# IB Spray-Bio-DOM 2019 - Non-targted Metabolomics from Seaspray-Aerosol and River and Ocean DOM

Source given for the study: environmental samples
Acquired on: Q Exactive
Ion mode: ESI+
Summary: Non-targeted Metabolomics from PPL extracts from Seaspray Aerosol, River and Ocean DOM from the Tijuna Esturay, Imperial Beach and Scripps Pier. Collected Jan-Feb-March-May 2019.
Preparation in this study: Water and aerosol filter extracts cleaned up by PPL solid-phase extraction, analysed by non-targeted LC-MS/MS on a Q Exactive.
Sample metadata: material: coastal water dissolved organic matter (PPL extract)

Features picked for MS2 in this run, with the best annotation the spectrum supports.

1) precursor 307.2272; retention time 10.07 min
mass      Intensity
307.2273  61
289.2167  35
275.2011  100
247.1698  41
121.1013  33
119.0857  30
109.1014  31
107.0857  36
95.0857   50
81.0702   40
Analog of 8-[3-oxo-2-[(E)-pent-2-enyl]cyclopenten-1-yl]octanoic acid (CCC=CCC1=C(CCCCCCCC(=O)O)CCC1=O); mass difference +14.0157, +CH2. Ion C19H31O3+, neutral C19H30O3. The formula is firmer than the structure.
Peaks:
  307.2273 C19H31O3+ (precursor)
  289.2167 C19H29O2+
  275.2011 C18H27O2+
  247.1698 C16H23O2+
  121.1013 C9H13+
  119.0857 C9H11+
  109.1014 C8H13+
  107.0857 C8H11+
  95.0857 C7H11+
  81.0702 C6H9+

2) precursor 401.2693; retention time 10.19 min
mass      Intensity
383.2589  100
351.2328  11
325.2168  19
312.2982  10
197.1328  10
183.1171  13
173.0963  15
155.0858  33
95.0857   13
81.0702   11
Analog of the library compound (COC(=O)CCC(C)C1CCC2C3CC(=O)C4CC(O)CCC4(C)C3CCC12C); mass difference -4.0313, -H4. That gives C25H36O4 ([M+H]+). The link is tentative.
Peaks:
  383.2589 C25H35O3+
  351.2328 C24H31O2+
  197.1328 C15H17+
  183.1171 C14H15+
  173.0963 C12H13O+
  155.0858 C12H11+
  95.0857 C7H11+
  81.0702 C6H9+

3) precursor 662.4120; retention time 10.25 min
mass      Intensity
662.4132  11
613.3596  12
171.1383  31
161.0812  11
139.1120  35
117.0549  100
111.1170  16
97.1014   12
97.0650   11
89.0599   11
Ion C33H60NO12+, likely [M+NH4]+ of C33H56O12; structure open. Confidence 0.99.
Peaks:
  662.4132 C33H60NO12+ (precursor)
  613.3596 C32H53O11+
  171.1383 C10H19O2+
  161.0812 C7H13O4+
  139.1120 C9H15O+
  117.0549 C5H9O3+
  111.1170 C8H15+
  97.1014 C7H13+
  97.0650 C6H9O+
  89.0599 C4H9O2+

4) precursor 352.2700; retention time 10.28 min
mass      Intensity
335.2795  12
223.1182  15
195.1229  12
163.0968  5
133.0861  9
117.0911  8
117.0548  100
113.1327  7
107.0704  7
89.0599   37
Ion C17H38NO6+, likely [M+NH4]+ of C17H34O6; structure open. Confidence 1.00.
Peaks:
  223.1182 C9H19O6+
  195.1229 C8H19O5+
  163.0968 C7H15O4+
  117.0911 C6H13O2+
  117.0548 C5H9O3+
  113.1327 C8H17+
  107.0704 C4H11O3+
  89.0599 C4H9O2+

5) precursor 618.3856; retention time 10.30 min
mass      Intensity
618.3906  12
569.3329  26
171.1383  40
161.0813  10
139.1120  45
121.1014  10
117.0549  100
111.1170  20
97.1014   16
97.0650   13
Ion C31H56NO11+, likely [M+NH4]+ of C31H52O11; structure open. Confidence 0.99.
Peaks:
  618.3906 C31H56NO11+ (precursor)
  569.3329 C30H49O10+
  171.1383 C10H19O2+
  161.0813 C7H13O4+
  139.1120 C9H15O+
  121.1014 C9H13+
  117.0549 C5H9O3+
  111.1170 C8H15+
  97.1014 C7H13+
  97.0650 C6H9O+

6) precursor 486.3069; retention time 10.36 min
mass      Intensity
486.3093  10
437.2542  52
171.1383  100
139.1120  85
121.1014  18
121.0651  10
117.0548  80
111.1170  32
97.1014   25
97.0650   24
Ion C25H44NO8+, likely [M+NH4]+ of C25H40O8; structure open. Confidence 0.98.
Peaks:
  486.3093 C25H44NO8+ (precursor)
  437.2542 C24H37O7+
  171.1383 C10H19O2+
  139.1120 C9H15O+
  121.1014 C9H13+
  121.0651 C8H9O+
  117.0548 C5H9O3+
  111.1170 C8H15+
  97.1014 C7H13+
  97.0650 C6H9O+

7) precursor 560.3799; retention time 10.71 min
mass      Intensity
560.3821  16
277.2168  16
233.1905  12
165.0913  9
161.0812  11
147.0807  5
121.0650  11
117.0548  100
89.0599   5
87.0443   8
Ion C29H54NO9+, likely [M+NH4]+ of C29H50O9; structure open. Confidence 0.99.
Peaks:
  560.3821 C29H54NO9+ (precursor)
  277.2168 C18H29O2+
  233.1905 C16H25O+
  165.0913 C10H13O2+
  161.0812 C7H13O4+
  147.0807 C10H11O+
  121.0650 C8H9O+
  117.0548 C5H9O3+
  89.0599 C4H9O2+
  87.0443 C4H7O2+
Structure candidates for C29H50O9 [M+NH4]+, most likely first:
  COC(=O)COCCOCCOCCOCCOCCOCCOc1ccc(C(C)(C)CC(C)(C)C)cc1 (in silico) (22%)
  CCCCCCCCc1ccc(OCCOCCOCCOCCOCCOCCOCC(=O)OC)cc1 (4%)
  something else (74%)

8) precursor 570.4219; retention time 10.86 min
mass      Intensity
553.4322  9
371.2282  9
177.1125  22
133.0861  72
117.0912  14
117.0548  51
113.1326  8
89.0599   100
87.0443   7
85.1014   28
Ion C28H60NO10+, likely [M+NH4]+ of C28H56O10; structure open. Confidence 0.95.
Peaks:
  371.2282 C16H35O9+
  177.1125 C8H17O4+
  117.0912 C6H13O2+
  117.0548 C5H9O3+
  113.1326 C8H17+
  89.0599 C4H9O2+
  87.0443 C4H7O2+
  85.1014 C6H13+

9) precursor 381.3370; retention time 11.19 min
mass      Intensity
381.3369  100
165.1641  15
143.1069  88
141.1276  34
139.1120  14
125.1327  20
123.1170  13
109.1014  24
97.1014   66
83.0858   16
Best ion formula, uncertain: C24H45O3+. Confidence 0.87.
Peaks:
  381.3369 C24H45O3+ (precursor)
  165.1641 C12H21+
  143.1069 C8H15O2+
  141.1276 C9H17O+
  139.1120 C9H15O+
  125.1327 C9H17+
  123.1170 C9H15+
  109.1014 C8H13+
  97.1014 C7H13+
  83.0858 C6H11+

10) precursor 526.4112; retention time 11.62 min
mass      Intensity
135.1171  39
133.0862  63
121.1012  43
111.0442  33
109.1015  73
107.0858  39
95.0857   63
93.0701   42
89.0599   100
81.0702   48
Best ion formula, uncertain: C30H56NO6+. Confidence 0.86.
Peaks:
  135.1171 C10H15+
  121.1012 C9H13+
  111.0442 C6H7O2+
  109.1015 C8H13+
  107.0858 C8H11+
  95.0857 C7H11+
  93.0701 C7H9+
  81.0702 C6H9+

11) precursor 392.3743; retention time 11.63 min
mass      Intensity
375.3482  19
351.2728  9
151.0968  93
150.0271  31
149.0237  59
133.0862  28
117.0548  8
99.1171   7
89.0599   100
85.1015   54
Ion C22H50NO4+, likely [M+NH4]+ of C22H46O4; structure open. Confidence 0.90.
Peaks:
  375.3482 C22H47O4+
  151.0968 C6H15O4+
  117.0548 C5H9O3+
  99.1171 C7H15+
  85.1015 C6H13+
Structure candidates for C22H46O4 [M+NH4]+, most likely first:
  2-[2-(2-hexadecoxyethoxy)ethoxy]ethanol, CCCCCCCCCCCCCCCCOCCOCCOCCO (52%)
  2-[2-[2-(2-hexyldecoxy)ethoxy]ethoxy]ethanol, CCCCCCCCC(CCCCCC)COCCOCCOCCO (4%)
  CC(C)CCCCCCCCCCCCCOCCOCCOCCO (in silico) (3%)
  something else (41%)

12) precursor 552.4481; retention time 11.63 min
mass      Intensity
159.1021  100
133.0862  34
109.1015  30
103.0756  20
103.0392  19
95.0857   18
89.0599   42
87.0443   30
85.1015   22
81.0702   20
Ion C29H62NO8+, likely [M+NH4]+ of C29H58O8; structure open. Confidence 0.98.
Peaks:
  159.1021 C8H15O3+
  109.1015 C8H13+
  103.0756 C5H11O2+
  103.0392 C4H7O3+
  95.0857 C7H11+
  87.0443 C4H7O2+
  85.1015 C6H13+
  81.0702 C6H9+
